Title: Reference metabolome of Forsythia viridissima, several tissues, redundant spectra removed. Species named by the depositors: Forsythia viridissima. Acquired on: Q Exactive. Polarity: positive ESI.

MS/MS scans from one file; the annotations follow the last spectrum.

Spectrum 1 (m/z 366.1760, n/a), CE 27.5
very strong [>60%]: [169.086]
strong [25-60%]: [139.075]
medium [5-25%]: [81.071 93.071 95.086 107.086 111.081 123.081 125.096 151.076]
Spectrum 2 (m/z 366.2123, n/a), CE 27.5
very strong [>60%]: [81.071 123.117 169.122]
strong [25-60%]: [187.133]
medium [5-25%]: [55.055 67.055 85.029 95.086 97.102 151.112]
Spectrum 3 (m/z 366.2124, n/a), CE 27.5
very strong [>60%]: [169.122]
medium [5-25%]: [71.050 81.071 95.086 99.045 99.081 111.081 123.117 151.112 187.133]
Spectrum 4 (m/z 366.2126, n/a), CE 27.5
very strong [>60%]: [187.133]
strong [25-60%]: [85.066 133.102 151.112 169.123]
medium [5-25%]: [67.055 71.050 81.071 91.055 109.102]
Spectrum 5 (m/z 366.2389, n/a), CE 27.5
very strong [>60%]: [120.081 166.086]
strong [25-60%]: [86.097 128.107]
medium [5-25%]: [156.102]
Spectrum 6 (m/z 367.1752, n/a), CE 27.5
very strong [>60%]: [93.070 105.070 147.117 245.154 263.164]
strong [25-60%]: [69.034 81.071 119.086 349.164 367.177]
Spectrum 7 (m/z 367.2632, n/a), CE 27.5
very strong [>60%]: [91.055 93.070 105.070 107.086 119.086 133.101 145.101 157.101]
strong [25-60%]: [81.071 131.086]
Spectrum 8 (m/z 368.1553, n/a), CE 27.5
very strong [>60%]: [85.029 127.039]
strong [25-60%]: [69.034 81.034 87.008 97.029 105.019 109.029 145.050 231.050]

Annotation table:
1 (366.1760): Likely formula C15H24O9 ([M+NH4]+, ion C15H28NO9+). Likely class: Organooxygen compounds.
Peak assignments: 169.086 C9H13O3+; 151.076 C9H11O2+; 139.075 C8H11O2+; 125.096 C8H13O+; 123.081 C8H11O+; 111.081 C7H11O+; 107.086 C8H11+; 95.086 C7H11+; 93.071 C7H9+; 81.071 C6H9+
2 (366.2123): Likely formula C16H28O8 ([M+NH4]+, ion C16H32NO8+).
Peak assignments: 187.133 C10H19O3+; 169.122 C10H17O2+; 151.112 C10H15O+; 123.117 C9H15+; 97.102 C7H13+; 95.086 C7H11+; 85.029 C4H5O2+; 81.071 C6H9+; 67.055 C5H7+; 55.055 C4H7+
3 (366.2124): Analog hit: [(2S,3R,4S,5S,6R)-3,4,5-trihydroxy-6-(hydroxymethyl)oxan-2-yl] (2E,6E)-8-hydroxy-2,6-dimethylocta-2,6-dienoate | CC(=CCO)CCC=C(C)C(=O)OC1OC(CO)C(O)C(O)C1O | [M+NH4]+ | delta +2.0157 | +H2. So [M+NH4]+ of C16H28O8. Treat the relationship as a lead only.
Peak assignments: 187.133 C10H19O3+; 169.122 C10H17O2+; 151.112 C10H15O+; 123.117 C9H15+; 111.081 C7H11O+; 99.081 C6H11O+; 99.045 C5H7O2+; 95.086 C7H11+; 81.071 C6H9+; 71.050 C4H7O+
4 (366.2126): Likely formula C16H28O8 ([M+NH4]+, ion C16H32NO8+).
Peak assignments: 187.133 C10H19O3+; 169.123 C10H17O2+; 151.112 C10H15O+; 133.102 C10H13+; 109.102 C8H13+; 91.055 C7H7+; 85.066 C5H9O+; 81.071 C6H9+; 71.050 C4H7O+; 67.055 C5H7+
5 (366.2389): Tentative composition C19H32N3O4+.
Peak assignments: 166.086 C9H12NO2+; 156.102 C8H14NO2+; 128.107 C7H14NO+; 120.081 C8H10N+; 86.097 C5H12N+
6 (367.1752): The ion is C19H27O7+.
Peak assignments: 367.177 C19H27O7+ (precursor); 349.164 C19H25O6+; 263.164 C16H23O3+; 245.154 C16H21O2+; 147.117 C11H15+; 119.086 C9H11+; 105.070 C8H9+; 93.070 C7H9+; 81.071 C6H9+; 69.034 C4H5O+
7 (367.2632): The ion is C25H35O2+. Likely class: Prenol lipids.
Peak assignments: 157.101 C12H13+; 145.101 C11H13+; 133.101 C10H13+; 131.086 C10H11+; 119.086 C9H11+; 107.086 C8H11+; 105.070 C8H9+; 93.070 C7H9+; 91.055 C7H7+; 81.071 C6H9+
8 (368.1553): Likely formula C14H22O10 ([M+NH4]+, ion C14H26NO10+).
Peak assignments: 145.050 C6H9O4+; 127.039 C6H7O3+; 109.029 C6H5O2+; 105.019 C3H5O4+; 97.029 C5H5O2+; 87.008 C3H3O3+; 85.029 C4H5O2+; 81.034 C5H5O+; 69.034 C4H5O+
